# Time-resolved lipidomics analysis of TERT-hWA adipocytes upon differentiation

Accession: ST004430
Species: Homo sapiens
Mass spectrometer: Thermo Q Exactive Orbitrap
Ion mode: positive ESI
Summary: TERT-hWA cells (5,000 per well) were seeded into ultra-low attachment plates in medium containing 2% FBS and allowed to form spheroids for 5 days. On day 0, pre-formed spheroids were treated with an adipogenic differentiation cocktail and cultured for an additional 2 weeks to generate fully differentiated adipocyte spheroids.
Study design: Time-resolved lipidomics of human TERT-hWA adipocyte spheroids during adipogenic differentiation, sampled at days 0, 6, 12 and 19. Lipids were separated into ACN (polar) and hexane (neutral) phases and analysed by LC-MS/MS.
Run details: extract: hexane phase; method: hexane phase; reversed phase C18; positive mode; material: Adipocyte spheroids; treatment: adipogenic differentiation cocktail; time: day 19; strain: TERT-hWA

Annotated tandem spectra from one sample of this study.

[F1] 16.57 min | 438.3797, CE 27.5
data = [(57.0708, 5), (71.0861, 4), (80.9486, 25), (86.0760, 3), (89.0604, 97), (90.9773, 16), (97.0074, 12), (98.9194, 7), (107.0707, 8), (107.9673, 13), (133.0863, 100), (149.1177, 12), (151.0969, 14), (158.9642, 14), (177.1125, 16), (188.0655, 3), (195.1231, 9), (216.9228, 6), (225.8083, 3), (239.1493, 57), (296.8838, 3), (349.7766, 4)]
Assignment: C23H52NO6+; most likely C23H48O6 as [M+NH4]+. No structure assigned. Likely class: Organooxygen compounds.
Possible structures for C23H48O6 [M+NH4]+ (probability): 0.30 2-[2-[2-[2-(2-tridecoxyethoxy)ethoxy]ethoxy]ethoxy]ethanol, CCCCCCCCCCCCCOCCOCCOCCOCCOCCO; 0.07 CCCCCCCCCCCC(C)OCCOCCOCCOCCOCCO (in silico); 0.63 something else

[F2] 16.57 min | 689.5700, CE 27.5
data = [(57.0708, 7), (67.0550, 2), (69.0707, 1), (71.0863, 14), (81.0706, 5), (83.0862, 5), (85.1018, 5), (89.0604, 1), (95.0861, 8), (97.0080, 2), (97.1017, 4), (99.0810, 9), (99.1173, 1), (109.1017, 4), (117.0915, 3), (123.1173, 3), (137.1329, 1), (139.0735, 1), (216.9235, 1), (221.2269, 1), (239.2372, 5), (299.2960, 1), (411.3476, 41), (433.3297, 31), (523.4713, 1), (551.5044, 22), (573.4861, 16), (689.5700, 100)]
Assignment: C41H78NaO6+; most likely C41H78O6 as [M+Na]+. No structure assigned. Likely class: Glycerolipids.

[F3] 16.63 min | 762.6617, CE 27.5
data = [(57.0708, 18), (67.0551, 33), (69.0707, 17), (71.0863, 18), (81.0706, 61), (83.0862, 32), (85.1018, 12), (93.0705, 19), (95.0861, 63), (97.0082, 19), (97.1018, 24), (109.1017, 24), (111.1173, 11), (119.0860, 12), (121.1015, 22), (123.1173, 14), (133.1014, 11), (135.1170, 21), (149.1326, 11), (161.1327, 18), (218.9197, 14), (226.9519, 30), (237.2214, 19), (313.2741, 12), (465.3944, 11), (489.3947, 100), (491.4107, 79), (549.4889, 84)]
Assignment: triacylglycerol; TG 44:3; C47H84O6; [M+NH4]+. Only the total of carbons and double bonds is known.

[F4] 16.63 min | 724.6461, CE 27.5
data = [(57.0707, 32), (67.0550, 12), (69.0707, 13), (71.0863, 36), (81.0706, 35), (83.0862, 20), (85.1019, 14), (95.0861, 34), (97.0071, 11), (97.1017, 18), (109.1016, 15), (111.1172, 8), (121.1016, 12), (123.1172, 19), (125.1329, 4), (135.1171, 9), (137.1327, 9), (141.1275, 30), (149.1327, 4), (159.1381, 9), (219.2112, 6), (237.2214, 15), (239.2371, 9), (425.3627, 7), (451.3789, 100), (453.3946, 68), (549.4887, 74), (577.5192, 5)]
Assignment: Level 3: TG 41:1 | C44H82O6 | [M+NH4]+.

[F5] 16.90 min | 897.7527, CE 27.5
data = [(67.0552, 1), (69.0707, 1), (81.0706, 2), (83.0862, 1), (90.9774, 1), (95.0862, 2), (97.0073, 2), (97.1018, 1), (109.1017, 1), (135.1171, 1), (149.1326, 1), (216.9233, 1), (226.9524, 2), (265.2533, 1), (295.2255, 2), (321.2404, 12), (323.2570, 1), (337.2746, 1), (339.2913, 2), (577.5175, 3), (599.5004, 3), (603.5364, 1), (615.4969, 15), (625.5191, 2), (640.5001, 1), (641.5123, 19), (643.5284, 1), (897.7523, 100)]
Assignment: Tentative composition C55H102NaO7+.

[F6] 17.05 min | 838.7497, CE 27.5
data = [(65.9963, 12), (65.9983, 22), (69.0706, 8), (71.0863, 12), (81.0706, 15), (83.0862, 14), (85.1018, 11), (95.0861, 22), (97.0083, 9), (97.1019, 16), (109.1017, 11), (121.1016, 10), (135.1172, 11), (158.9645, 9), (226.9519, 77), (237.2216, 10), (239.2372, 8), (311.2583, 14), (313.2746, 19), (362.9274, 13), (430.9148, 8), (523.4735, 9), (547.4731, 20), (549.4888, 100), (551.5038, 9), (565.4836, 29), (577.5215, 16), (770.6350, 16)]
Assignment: Composition C51H100NO7+; not identified further.

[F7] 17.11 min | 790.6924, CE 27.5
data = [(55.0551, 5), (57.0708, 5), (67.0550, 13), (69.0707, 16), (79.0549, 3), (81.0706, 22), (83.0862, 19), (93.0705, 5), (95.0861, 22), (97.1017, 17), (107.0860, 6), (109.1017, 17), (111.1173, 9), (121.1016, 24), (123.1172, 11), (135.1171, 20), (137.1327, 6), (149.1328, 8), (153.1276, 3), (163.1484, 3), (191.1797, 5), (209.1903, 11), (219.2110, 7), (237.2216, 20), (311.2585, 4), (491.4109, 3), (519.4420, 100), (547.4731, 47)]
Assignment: [M+NH4]+ of TG 46:3, C49H88O6 (rule-based lipid annotation).

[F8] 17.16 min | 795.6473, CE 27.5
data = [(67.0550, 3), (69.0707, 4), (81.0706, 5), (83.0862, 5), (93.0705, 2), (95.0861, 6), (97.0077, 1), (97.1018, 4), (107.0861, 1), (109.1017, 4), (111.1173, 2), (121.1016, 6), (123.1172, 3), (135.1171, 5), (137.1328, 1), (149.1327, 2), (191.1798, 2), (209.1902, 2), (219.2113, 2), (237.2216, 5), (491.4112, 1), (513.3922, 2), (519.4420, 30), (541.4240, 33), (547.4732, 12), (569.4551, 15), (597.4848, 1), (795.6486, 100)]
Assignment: C49H88NaO6+; most likely C49H88O6 as [M+Na]+. No structure assigned. Likely class: Glycerolipids.

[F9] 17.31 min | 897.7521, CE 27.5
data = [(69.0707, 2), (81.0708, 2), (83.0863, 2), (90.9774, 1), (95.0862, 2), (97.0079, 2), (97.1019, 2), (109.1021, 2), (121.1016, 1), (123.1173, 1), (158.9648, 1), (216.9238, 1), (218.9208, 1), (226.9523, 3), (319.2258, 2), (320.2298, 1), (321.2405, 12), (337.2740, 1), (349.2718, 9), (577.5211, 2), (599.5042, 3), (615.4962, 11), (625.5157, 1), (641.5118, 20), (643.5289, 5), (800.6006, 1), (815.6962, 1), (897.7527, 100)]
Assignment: Tentative composition C55H102NaO7+.

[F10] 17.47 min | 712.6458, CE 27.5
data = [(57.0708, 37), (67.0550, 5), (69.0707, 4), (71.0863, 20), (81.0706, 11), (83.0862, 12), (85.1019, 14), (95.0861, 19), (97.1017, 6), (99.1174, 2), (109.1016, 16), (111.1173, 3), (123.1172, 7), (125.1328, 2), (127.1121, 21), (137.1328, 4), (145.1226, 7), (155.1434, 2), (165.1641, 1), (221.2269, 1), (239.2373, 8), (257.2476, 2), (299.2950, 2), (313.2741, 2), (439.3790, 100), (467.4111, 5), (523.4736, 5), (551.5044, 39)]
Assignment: [M+NH4]+ of TG 40:0, C43H82O6 (rule-based lipid annotation).

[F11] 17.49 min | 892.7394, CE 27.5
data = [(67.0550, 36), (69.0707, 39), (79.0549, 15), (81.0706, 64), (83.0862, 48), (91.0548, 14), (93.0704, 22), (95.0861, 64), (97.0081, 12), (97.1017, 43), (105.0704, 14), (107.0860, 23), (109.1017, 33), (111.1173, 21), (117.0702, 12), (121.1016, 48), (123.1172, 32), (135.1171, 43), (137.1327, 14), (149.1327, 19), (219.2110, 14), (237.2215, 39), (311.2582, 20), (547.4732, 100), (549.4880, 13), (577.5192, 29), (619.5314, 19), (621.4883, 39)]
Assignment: Lipid: TG 54:8 (C57H94O6, [M+NH4]+).

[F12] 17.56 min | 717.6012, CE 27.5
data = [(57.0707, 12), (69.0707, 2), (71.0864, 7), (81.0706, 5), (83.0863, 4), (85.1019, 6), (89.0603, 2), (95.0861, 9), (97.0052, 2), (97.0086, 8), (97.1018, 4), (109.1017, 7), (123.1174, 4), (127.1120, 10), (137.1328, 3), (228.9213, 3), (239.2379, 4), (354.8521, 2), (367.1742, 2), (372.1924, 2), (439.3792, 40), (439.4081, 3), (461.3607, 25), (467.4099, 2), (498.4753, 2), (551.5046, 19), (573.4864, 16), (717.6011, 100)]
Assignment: C43H82NaO6+; most likely C43H82O6 as [M+Na]+. No structure assigned. Likely class: Glycerolipids.
